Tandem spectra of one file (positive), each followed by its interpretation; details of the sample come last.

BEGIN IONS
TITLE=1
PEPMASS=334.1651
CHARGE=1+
334.1650 48 C18H24NO5+ precursor
206.1177 56 C12H16NO2+
204.1021 4 C12H14NO2+
179.1266 4
178.1227 100 C11H16NO+
176.1072 6 C11H14NO+
160.1122 6 C11H14N+
END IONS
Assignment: Composition C18H24NO5+; not identified further. Collision energy 27.5.

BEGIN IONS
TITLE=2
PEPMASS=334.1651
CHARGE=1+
334.1650 48 C18H24NO5+ precursor
206.1177 56 C12H16NO2+
204.1021 4 C12H14NO2+
179.1266 4
178.1227 100 C11H16NO+
176.1072 6 C11H14NO+
160.1122 6 C11H14N+
END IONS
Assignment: Composition C18H24NO5+; not identified further. Collision energy 27.5.

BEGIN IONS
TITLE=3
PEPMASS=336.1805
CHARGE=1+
336.1803 100 C18H26NO5+ precursor
319.1737 2
318.1698 27 C18H24NO4+ (loss of H2O)
290.1749 5 C17H24NO3+ (loss of CH2O2)
262.1433 4 C15H20NO3+ (loss of C3H6O2)
261.1362 1
242.1541 1 C16H20NO+ (loss of C2H6O4)
238.1435 2 C13H20NO3+ (loss of C5H6O2)
220.1332 6 C13H18NO2+
183.0649 2 C9H11O4+
173.0963 1 C12H13O+
153.0550 1 C8H9O3+
136.1121 5 C9H14N+
135.1045 1
134.0964 2 C9H12N+
123.1046 1
122.0969 2 C8H12N+
121.0652 1 C8H9O+
120.0811 1 C8H10N+
111.0811 1 C7H11O+
108.0810 2 C7H10N+
105.0702 1 C8H9+
100.0766 2 C5H10NO+
98.0605 1 C5H8NO+
84.0814 13 C5H10N+
82.0659 2 C5H8N+
70.0659 5 C4H8N+
69.0343 1 C4H5O+
END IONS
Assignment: Ion C18H26NO5+, likely [M+H]+ of C18H25NO5; structure open. Collision energy 27.5.

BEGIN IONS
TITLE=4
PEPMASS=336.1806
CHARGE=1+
336.1805 100 C18H26NO5+ precursor
318.2639 1
318.1699 6 C18H24NO4+ (loss of H2O)
304.1543 19 C17H22NO4+ (loss of CH4O)
291.1787 2
290.1750 31 C17H24NO3+ (loss of CH2O2)
277.1631 3
276.1595 43 C16H22NO3+ (loss of C2H4O2)
272.1646 2 C17H22NO2+ (loss of CH2O2 + H2O)
262.1439 3 C15H20NO3+ (loss of C3H6O2)
258.1490 3 C16H20NO2+ (loss of C2H6O3)
230.1541 2 C15H20NO+
202.1225 3 C13H16NO+
188.1073 2 C12H14NO+
150.0915 2 C9H12NO+
135.0807 2 C9H11O+
134.0964 2 C9H12N+
122.0966 2 C8H12N+
105.0702 2
95.0860 2 C7H11+
91.0547 1
84.0814 4 C5H10N+
79.0548 2
72.0816 3 C4H10N+
71.0499 2 C4H7O+
70.0659 2 C4H8N+
69.0343 6 C4H5O+
67.0550 1
END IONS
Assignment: Ion C18H26NO5+, likely [M+H]+ of C18H25NO5; structure open. Collision energy 27.5.

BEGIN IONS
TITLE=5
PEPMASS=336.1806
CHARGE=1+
336.1804 100 C18H26NO5+ precursor
319.1734 1
318.1699 22 C18H24NO4+ (loss of H2O)
290.1754 1 C17H24NO3+ (loss of CH2O2)
238.1435 1 C13H20NO3+ (loss of C5H6O2)
208.1331 3 C12H18NO2+
191.1303 1
182.1179 1 C10H16NO2+
180.1382 3 C11H18NO+
180.1019 1 C10H14NO2+
166.0862 1
163.1356 2
162.1279 5 C11H16N+
148.1120 2 C10H14N+
138.1278 1 C9H16N+
138.0914 4 C8H12NO+
135.1044 2 C9H13N+•
134.0964 2 C9H12N+
125.0963 1
123.0442 1 C7H7O2+
111.0808 2 C7H11O+
110.0969 2 C7H12N+
95.0859 1 C7H11+
84.0815 1 C5H10N+
83.0735 1
71.0500 2 C4H7O+
70.0658 1 C4H8N+
69.0343 1 C4H5O+
END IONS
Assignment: Ion C18H26NO5+, likely [M+H]+ of C18H25NO5; structure open. Collision energy 27.5.

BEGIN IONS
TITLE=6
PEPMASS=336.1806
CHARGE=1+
336.1804 100 C18H26NO5+ precursor
320.1810 2
319.1776 29 C18H25NO4+•
318.1697 3 C18H24NO4+ (loss of H2O)
304.1543 5 C17H22NO4+ (loss of CH4O)
277.1629 5
276.1594 58 C16H22NO3+ (loss of C2H4O2)
248.1642 2
164.1435 18 C11H18N+
137.1201 3
136.1121 14 C9H14N+
123.1039 2
122.0966 12 C8H12N+
110.0969 3 C7H12N+
97.0891 3
96.0813 5 C6H10N+
95.0860 3 C7H11+
84.0814 26 C5H10N+
83.0736 7
82.0658 3 C5H8N+
70.0659 2 C4H8N+
END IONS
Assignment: Ion C18H26NO5+, likely [M+H]+ of C18H25NO5; structure open. Collision energy 27.5.
Candidates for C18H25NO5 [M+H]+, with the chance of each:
- COC1=C(C)C(=O)OC1=C1OC2CCC[N+]3([O-])CCCC3C2C1C (in silico), p=0.13
- COC1=C(C)C(=C2OC3CCC[N+]4([O-])CCCC4C3C2C)OC1=O (in silico), p=0.03
- COC1=C(C)C(=O)OC12C(=O)C(C)C1CCCC[N+]3([O-])CCCC123 (in silico), p=0.03
- something else, p=0.81

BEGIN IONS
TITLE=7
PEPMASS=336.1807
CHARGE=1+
336.1805 100 C18H26NO5+ precursor
319.1741 4
318.1700 59 C18H24NO4+ (loss of H2O)
290.1750 4 C17H24NO3+ (loss of CH2O2)
238.1441 8 C13H20NO3+ (loss of C5H6O2)
183.0655 5 C9H11O4+
168.1023 2
166.0863 25 C9H12NO2+
151.0753 3 C9H11O2+
150.0911 4 C9H12NO+
148.0757 9 C9H10NO+
123.0807 18 C8H11O+
122.0970 3 C8H12N+
120.0811 4 C8H10N+
111.0808 6 C7H11O+
105.0704 2
95.0860 3 C7H11+
95.0497 2
80.0502 2
69.0343 2
68.0504 2
67.0550 2
67.0186 2
END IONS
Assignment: Ion C18H26NO5+, likely [M+H]+ of C18H25NO5; structure open. Collision energy 27.5.

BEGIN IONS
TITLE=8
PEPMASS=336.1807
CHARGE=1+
336.1805 100 C18H26NO5+ precursor
319.1734 2
318.1700 24 C18H24NO4+ (loss of H2O)
290.1762 1 C17H24NO3+ (loss of CH2O2)
220.1335 1 C13H18NO2+
182.1173 2 C10H16NO2+
180.1022 2 C10H14NO2+
163.0392 6 C9H7O3+
152.1071 1 C9H14NO+
151.0756 1
135.0441 1 C8H7O2+
125.0964 1
123.0805 1
123.0444 1
117.0338 1
95.0862 2 C7H11+
84.0814 1 C5H10N+
83.0737 1
83.0498 1 C5H7O+
70.0658 1
69.0343 1
67.0550 1
END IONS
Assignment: Ion C18H26NO5+, likely [M+H]+ of C18H25NO5; structure open. Collision energy 27.5.

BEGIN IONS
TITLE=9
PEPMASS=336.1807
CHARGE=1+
336.1804 100 C18H26NO5+ precursor
318.1703 6 C18H24NO4+ (loss of H2O)
308.1850 3 C17H26NO4+ (loss of CO)
290.1747 12 C17H24NO3+ (loss of CH2O2)
272.1644 2 C17H22NO2+ (loss of CH2O2 + H2O)
262.1439 24 C15H20NO3+ (loss of C3H6O2)
248.1282 3 C14H18NO3+ (loss of C4H8O2)
244.1342 2 C15H18NO2+ (loss of C3H8O3)
234.1485 2 C14H20NO2+
222.1129 1 C12H16NO3+
220.1331 1 C13H18NO2+
216.1386 1 C14H18NO+
160.1120 1 C11H14N+
150.0912 2 C9H12NO+
136.1121 2 C9H14N+
135.0803 2 C9H11O+
134.0966 1 C9H12N+
125.0961 2 C8H13O+
123.1047 3
122.0965 3 C8H12N+
121.0650 1 C8H9O+
91.0548 1 C7H7+
84.0814 4 C5H10N+
79.0549 1 C6H7+
72.0816 5 C4H10N+
71.0500 1 C4H7O+
70.0660 2 C4H8N+
69.0343 4 C4H5O+
END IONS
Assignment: Ion C18H26NO5+, likely [M+H]+ of C18H25NO5; structure open. Collision energy 27.5.
Candidates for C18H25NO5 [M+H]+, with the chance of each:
- CC1CC(C2CCC34OC(CCC35CC(=O)C(C)O5)CN24)OC1=O, p=0.19
- CC1CC(C2CCC34OC(CCC35CC(C)C(=O)O5)CN24)OC1=O, p=0.12
- CC1CC(C2CCC3N2CC=CCC32OC(=O)C(C)C2O)OC1=O (in silico), p=0.03
- something else, p=0.66

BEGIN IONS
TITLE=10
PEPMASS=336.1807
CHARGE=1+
336.1804 100 C18H26NO5+ precursor
319.1727 1
318.1699 22 C18H24NO4+ (loss of H2O)
290.1747 1 C17H24NO3+ (loss of CH2O2)
262.1434 2 C15H20NO3+ (loss of C3H6O2)
238.1439 1 C13H20NO3+ (loss of C5H6O2)
234.1487 9 C14H20NO2+
232.1332 1 C14H18NO2+
182.1173 2 C10H16NO2+
168.1025 1 C9H14NO2+
162.1279 1 C11H16N+
151.0755 1 C9H11O2+
150.0916 2 C9H12NO+
138.0916 1 C8H12NO+
136.1120 1 C9H14N+
135.1044 4 C9H13N+•
134.0965 3 C9H12N+
123.0806 3 C8H11O+
122.0965 2 C8H12N+
120.0808 1
110.0969 1 C7H12N+
97.0652 1 C6H9O+
95.0861 2 C7H11+
84.0815 1
81.0704 1 C6H9+
69.0344 1 C4H5O+
67.0550 1
55.0187 1 C3H3O+
END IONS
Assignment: Ion C18H26NO5+, likely [M+H]+ of C18H25NO5; structure open. Collision energy 27.5.

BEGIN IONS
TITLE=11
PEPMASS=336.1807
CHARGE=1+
336.1804 100 C18H26NO5+ precursor
318.1699 7 C18H24NO4+ (loss of H2O)
308.1844 1
294.1696 2 C16H24NO4+ (loss of C2H2O)
292.1544 2 C16H22NO4+ (loss of C2H4O)
290.1749 10 C17H24NO3+ (loss of CH2O2)
280.1543 1 C15H22NO4+ (loss of C3H4O)
272.1648 2 C17H22NO2+ (loss of CH2O2 + H2O)
262.1439 9 C15H20NO3+ (loss of C3H6O2)
238.1438 4 C13H20NO3+ (loss of C5H6O2)
236.1284 4 C13H18NO3+
220.1333 4 C13H18NO2+
208.1331 2 C12H18NO2+
182.1171 2 C10H16NO2+
138.0913 2 C8H12NO+
126.0916 1 C7H12NO+
125.0963 1 C8H13O+
122.0967 1 C8H12N+
120.0810 2 C8H10N+
108.0812 1 C7H10N+
99.0444 1 C5H7O2+
95.0861 2 C7H11+
84.0815 2 C5H10N+
81.0705 1 C6H9+
72.0816 1 C4H10N+
70.0659 1 C4H8N+
69.0344 2 C4H5O+
67.0550 1 C5H7+
END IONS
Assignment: Ion C18H26NO5+, likely [M+H]+ of C18H25NO5; structure open. Collision energy 27.5.
Candidates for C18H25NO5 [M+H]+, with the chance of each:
- CC1CC(C2CCC34OC(CCC35CC(=O)C(C)O5)CN24)OC1=O, p=0.19
- CC1CC(C2CCC34OC(CCC35CC(C)C(=O)O5)CN24)OC1=O, p=0.04
- CC1CC(C2CCC3N2CC=CCC32OC(=O)C(C)C2O)OC1=O (in silico), p=0.04
- something else, p=0.73

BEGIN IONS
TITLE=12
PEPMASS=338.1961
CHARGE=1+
338.1959 100 C18H28NO5+ precursor
320.1855 13 C18H26NO4+ (loss of H2O)
264.1599 5 C15H22NO3+ (loss of C3H6O2)
252.1596 1
236.1644 3 C14H22NO2+
211.1523 1
210.1489 26 C12H20NO2+
192.1391 1 C12H18NO+
168.1022 4 C9H14NO2+
164.1439 2 C11H18N+
162.1279 1 C11H16N+
150.0915 2 C9H12NO+
147.0440 2 C9H7O2+
137.1201 3
136.1122 4 C9H14N+
127.0393 1
124.1122 1 C8H14N+
122.0965 6 C8H12N+
108.0810 1 C7H10N+
97.0891 1
96.0813 1 C6H10N+
95.0860 3 C7H11+
85.0654 1
85.0291 1 C4H5O2+
84.0814 21 C5H10N+
71.0499 2 C4H7O+
70.0659 4 C4H8N+
67.0550 1 C5H7+
END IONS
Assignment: Ion C18H28NO5+, likely [M+H]+ of C18H27NO5; structure open. Collision energy 27.5.
Candidates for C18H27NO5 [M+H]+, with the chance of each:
- COc1c(C(=O)C(C)C2C(O)CCCN3CCCC23)oc(O)c1C, p=0.10
- Tuberospironine, CC1CC(C2CCC3N2CCCCC32OC(=O)C(C)C2O)OC1=O, p=0.07
- something else, p=0.83

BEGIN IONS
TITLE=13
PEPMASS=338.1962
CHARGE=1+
338.1961 100 C18H28NO5+ precursor
321.1890 1
320.1856 23 C18H26NO4+ (loss of H2O)
302.1750 1 C18H24NO3+ (loss of 2 H2O)
268.1549 2 C14H22NO4+ (loss of C4H6O)
264.1596 11 C15H22NO3+ (loss of C3H6O2)
250.1443 2 C14H20NO3+ (loss of C4H8O2)
246.1492 6 C15H20NO2+ (loss of C3H8O3)
232.1329 1 C14H18NO2+
222.1130 1 C12H16NO3+
204.1385 3 C13H18NO+
194.1177 1 C11H16NO2+
182.1177 20 C10H16NO2+
176.1071 4 C11H14NO+
168.1019 3 C9H14NO2+
152.1070 2 C9H14NO+
150.0914 5 C9H12NO+
148.1119 2 C10H14N+
134.0966 2 C9H12N+
125.0964 1 C8H13O+
122.0968 4 C8H12N+
97.0654 5 C6H9O+
94.0657 2 C6H8N+
84.0814 3 C5H10N+
80.0501 2 C5H6N+
71.0499 7 C4H7O+
69.0342 2 C4H5O+
55.0187 1 C3H3O+
END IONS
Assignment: Ion C18H28NO5+, likely [M+H]+ of C18H27NO5; structure open. Collision energy 27.5.
Candidates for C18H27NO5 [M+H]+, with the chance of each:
- Tuberospironine, CC1CC(C2CCC3N2CCCCC32OC(=O)C(C)C2O)OC1=O, p=0.18
- CC1CC(C2CCC3N2CCCC(O)C32CC(C)C(=O)O2)OC1=O (in silico), p=0.05
- CC1CC(C2CCC3N2CC(O)CCC32CC(C)C(=O)O2)OC1=O, p=0.04
- something else, p=0.73

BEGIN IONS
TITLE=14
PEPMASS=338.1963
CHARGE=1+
338.1960 100 C18H28NO5+ precursor
320.1855 10 C18H26NO4+ (loss of H2O)
308.1857 1 C17H26NO4+ (loss of CH2O)
292.1907 2 C17H26NO3+ (loss of CH2O2)
264.1594 14 C15H22NO3+ (loss of C3H6O2)
248.1645 10 C15H22NO2+ (loss of C3H6O3)
246.1493 2 C15H20NO2+ (loss of C3H8O3)
236.1645 5 C14H22NO2+
234.1491 1 C14H20NO2+
222.1481 2 C13H20NO2+
182.1176 4 C10H16NO2+
176.1068 1 C11H14NO+
162.1278 3 C11H16N+
152.1071 2 C9H14NO+
150.0918 1 C9H12NO+
148.1121 1 C10H14N+
147.0439 4 C9H7O2+
136.1122 4 C9H14N+
134.0963 1 C9H12N+
122.0964 1 C8H12N+
120.0808 2 C8H10N+
119.0493 1 C8H7O+
110.0969 1 C7H12N+
91.0547 1 C7H7+
85.0654 1 C5H9O+
85.0290 1 C4H5O2+
71.0498 1 C4H7O+
69.0342 1 C4H5O+
END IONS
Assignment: Ion C18H28NO5+, likely [M+H]+ of C18H27NO5; structure open. Collision energy 27.5.
Candidates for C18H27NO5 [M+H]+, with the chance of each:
- Tuberospironine, CC1CC(C2CCC3N2CCCCC32OC(=O)C(C)C2O)OC1=O, p=0.31
- something else, p=0.69

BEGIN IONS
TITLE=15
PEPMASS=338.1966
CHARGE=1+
338.1959 100 C18H28NO5+ precursor
320.1854 9 C18H26NO4+ (loss of H2O)
293.1941 1
292.1905 14 C17H26NO3+ (loss of CH2O2)
274.1795 2 C17H24NO2+ (loss of CH2O2 + H2O)
264.1595 10 C15H22NO3+ (loss of C3H6O2)
251.1518 1
246.1492 1 C15H20NO2+ (loss of C3H8O3)
236.1649 1 C14H22NO2+
232.1330 1 C14H18NO2+
222.1490 8 C13H20NO2+
220.1332 1 C13H18NO2+
218.1543 3 C14H20NO+
204.1381 1 C13H18NO+
182.1180 1 C10H16NO2+
178.1225 2 C11H16NO+
162.1276 1 C11H16N+
150.1277 1 C10H16N+
150.0916 1 C9H12NO+
149.1202 1
148.1124 1 C10H14N+
136.1121 5 C9H14N+
134.0965 1 C9H12N+
122.0965 1 C8H12N+
120.0809 1 C8H10N+
110.0967 1 C7H12N+
81.0704 1 C6H9+
69.0343 1 C4H5O+
END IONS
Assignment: Ion C18H28NO5+, likely [M+H]+ of C18H27NO5; structure open. Collision energy 27.5.
Candidates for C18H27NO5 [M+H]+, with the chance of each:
- Tuberospironine, CC1CC(C2CCC3N2CCCCC32OC(=O)C(C)C2O)OC1=O, p=0.16
- CC1CC(C2CCC3N2CC(O)CCC32CC(C)C(=O)O2)OC1=O, p=0.07
- CC1CC2(CCCCN3C(C4OC(=O)C(C)C4O)CCC32)OC1=O (in silico), p=0.05
- something else, p=0.72

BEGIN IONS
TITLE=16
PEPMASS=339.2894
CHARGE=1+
339.2892 100 C21H39O3+ precursor
265.2526 4 C18H33O+ (loss of C3H6O2)
247.2418 3 C18H31+ (loss of C3H8O3)
163.1482 2 C12H19+
153.1276 2 C10H17O+
149.1323 3 C11H17+
139.1116 2 C9H15O+
135.1168 8 C10H15+
123.1172 2 C9H15+
121.1015 11 C9H13+
111.1171 4 C8H15+
111.0809 2 C7H11O+
109.1015 9 C8H13+
107.0859 7 C8H11+
97.1017 13 C7H13+
97.0654 3 C6H9O+
95.0860 20 C7H11+
93.0704 10 C7H9+
85.1017 3 C6H13+
83.0862 23 C6H11+
81.0705 21 C6H9+
79.0549 9 C6H7+
71.0863 6 C5H11+
69.0707 37 C5H9+
67.0550 20 C5H7+
57.0708 12 C4H9+
57.0344 15 C3H5O+
55.0551 25 C4H7+
END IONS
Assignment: Ion C21H39O3+, likely [M+H-H2O]+ of C21H40O4; structure open. Class: Glycerolipids. Collision energy 27.5.

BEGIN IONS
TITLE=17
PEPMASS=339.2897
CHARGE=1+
339.2893 100 C21H39O3+ precursor
265.2526 3 C18H33O+ (loss of C3H6O2)
247.2412 3 C18H31+ (loss of C3H8O3)
163.1481 2 C12H19+
149.1325 5 C11H17+
139.1119 2 C9H15O+
135.1169 8 C10H15+
125.0962 2 C8H13O+
123.1172 3 C9H15+
121.1015 12 C9H13+
111.1171 4 C8H15+
111.0810 3 C7H11O+
109.1016 10 C8H13+
107.0860 9 C8H11+
97.1017 16 C7H13+
97.0654 4 C6H9O+
95.0861 22 C7H11+
93.0704 13 C7H9+
85.1018 3 C6H13+
83.0862 28 C6H11+
81.0706 24 C6H9+
79.0549 9 C6H7+
71.0863 7 C5H11+
69.0707 43 C5H9+
67.0551 21 C5H7+
57.0708 15 C4H9+
57.0344 19 C3H5O+
55.0551 33 C4H7+
END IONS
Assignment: Ion C21H39O3+, likely [M+H-H2O]+ of C21H40O4; structure open. Class: Glycerolipids. Collision energy 27.5.

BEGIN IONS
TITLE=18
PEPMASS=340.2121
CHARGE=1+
340.2117 100 C18H30NO5+ precursor
323.2047 2
322.2010 30 C18H28NO4+ (loss of H2O)
322.1665 2
304.1906 13 C18H26NO3+ (loss of 2 H2O)
286.1799 2 C18H24NO2+ (loss of 3 H2O)
276.1960 1
264.1598 3 C15H22NO3+ (loss of C3H8O2)
262.1803 1
258.1853 1
248.1649 1 C15H22NO2+ (loss of C3H8O3)
247.1570 1
234.1483 2 C14H20NO2+
216.1385 3
182.1179 2 C10H16NO2+
148.1119 1
134.0963 1
125.0962 1
120.0809 1
110.0969 1
100.0764 2 C5H10NO+
85.0289 1
71.0498 1
69.0343 2 C4H5O+
62.9826 2
57.0706 1
END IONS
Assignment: Ion C18H30NO5+, likely [M+H]+ of C18H29NO5; structure open. Collision energy 27.5.
Candidates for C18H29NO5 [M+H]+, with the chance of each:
- CC1CC(C(O)CCC2NCCCCC23CC(C)C(=O)O3)OC1=O, p=0.19
- CC1CC(C2CCC3N2CC(O)CCC32CC(C)C(O)O2)OC1=O (in silico), p=0.04
- something else, p=0.77

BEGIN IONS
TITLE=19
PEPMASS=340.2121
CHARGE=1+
340.2118 100 C18H30NO5+ precursor
322.2013 10 C18H28NO4+ (loss of H2O)
322.1641 5
294.1700 2 C16H24NO4+ (loss of C2H6O)
270.1694 2 C14H24NO4+ (loss of C4H6O)
262.9744 2
234.1490 2 C14H20NO2+
226.0364 2
208.1332 5 C12H18NO2+
182.1177 8 C10H16NO2+
168.1024 2 C9H14NO2+
162.0914 2 C10H12NO+
161.0812 3 C7H13O4+
150.0914 4 C9H12NO+
143.0703 3 C7H11O3+
136.1122 4 C9H14N+
134.0966 3 C9H12N+
122.0967 3 C8H12N+
120.0809 2 C8H10N+
115.0754 2 C6H11O2+
111.0809 6 C7H11O+
97.0654 2 C6H9O+
81.0704 2 C6H9+
79.0549 2 C6H7+
71.0499 5 C4H7O+
69.0343 3 C4H5O+
67.0550 1 C5H7+
60.9585 2
END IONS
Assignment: Composition C18H30NO5+; not identified further. Collision energy 27.5.

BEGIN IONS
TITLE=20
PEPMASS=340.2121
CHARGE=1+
340.2119 100 C18H30NO5+ precursor
323.2042 3
322.2013 63 C18H28NO4+ (loss of H2O)
308.1857 18 C17H26NO4+ (loss of CH4O)
294.2065 4 C17H28NO3+ (loss of CH2O2)
235.1523 2
234.1489 67 C14H20NO2+
208.1329 3 C12H18NO2+
206.1542 11 C13H20NO+
127.0390 2
111.0808 62 C7H11O+
110.0971 2
105.0188 4 C3H5O4+
87.0083 2
70.0660 5 C4H8N+
69.0343 13 C4H5O+
END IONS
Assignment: Ion C18H30NO5+, likely [M+H]+ of C18H29NO5; structure open. Collision energy 27.5.

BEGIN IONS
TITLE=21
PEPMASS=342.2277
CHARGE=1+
342.2275 100 C18H32NO5+ precursor
324.2170 9 C18H30NO4+ (loss of H2O)
310.2023 2 C17H28NO4+ (loss of CH4O)
306.2046 2
284.1854 3 C15H26NO4+ (loss of C3H6O)
282.2061 2 C16H28NO3+ (loss of C2H4O2)
266.1750 4 C15H24NO3+ (loss of C3H8O2)
264.1958 4 C16H26NO2+ (loss of C2H6O3)
224.1644 4 C13H22NO2+
220.1698 4 C14H22NO+
206.1540 5 C13H20NO+
188.1436 2 C13H18N+
166.1227 2 C10H16NO+
164.1439 2 C11H18N+
162.1279 5 C11H16N+
160.1118 2 C11H14N+
148.1121 4 C10H14N+
136.1121 2 C9H14N+
134.0965 2 C9H12N+
127.0755 4 C7H11O2+
124.1123 4 C8H14N+
123.0443 2 C7H7O2+
110.0968 4 C7H12N+
96.0813 2 C6H10N+
95.0495 2 C6H7O+
70.0660 4 C4H8N+
67.0550 2 C5H7+
57.0344 2 C3H5O+
END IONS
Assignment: Tentative composition C18H32NO5+. Collision energy 27.5.

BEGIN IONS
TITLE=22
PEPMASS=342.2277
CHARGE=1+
342.2274 100 C18H32NO5+ precursor
325.2203 2
324.2168 16 C18H30NO4+ (loss of H2O)
310.2010 4 C17H28NO4+ (loss of CH4O)
292.1910 2 C17H26NO3+ (loss of CH6O2)
266.1754 2 C15H24NO3+ (loss of C3H8O2)
248.1646 3 C15H22NO2+ (loss of C3H10O3)
236.1644 8 C14H22NO2+
196.1331 3 C11H18NO2+
178.1226 4 C11H16NO+
162.1277 4 C11H16N+
160.1122 4 C11H14N+
150.0909 2 C9H12NO+
148.1120 1 C10H14N+
146.0963 2 C10H12N+
136.1124 2 C9H14N+
134.0965 3 C9H12N+
132.0810 2 C9H10N+
125.0599 2 C7H9O2+
122.0967 2 C8H12N+
110.0968 1 C7H12N+
108.0812 2 C7H10N+
107.0858 2 C8H11+
94.0658 2 C6H8N+
79.0550 2 C6H7+
70.0660 2 C4H8N+
55.0550 1 C4H7+
55.0187 1 C3H3O+
END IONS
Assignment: Ion C18H32NO5+, likely [M+H]+ of C18H31NO5; structure open. Collision energy 27.5.

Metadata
Organism listed for the study: Stemona japonica
Instrument: Q Exactive
Data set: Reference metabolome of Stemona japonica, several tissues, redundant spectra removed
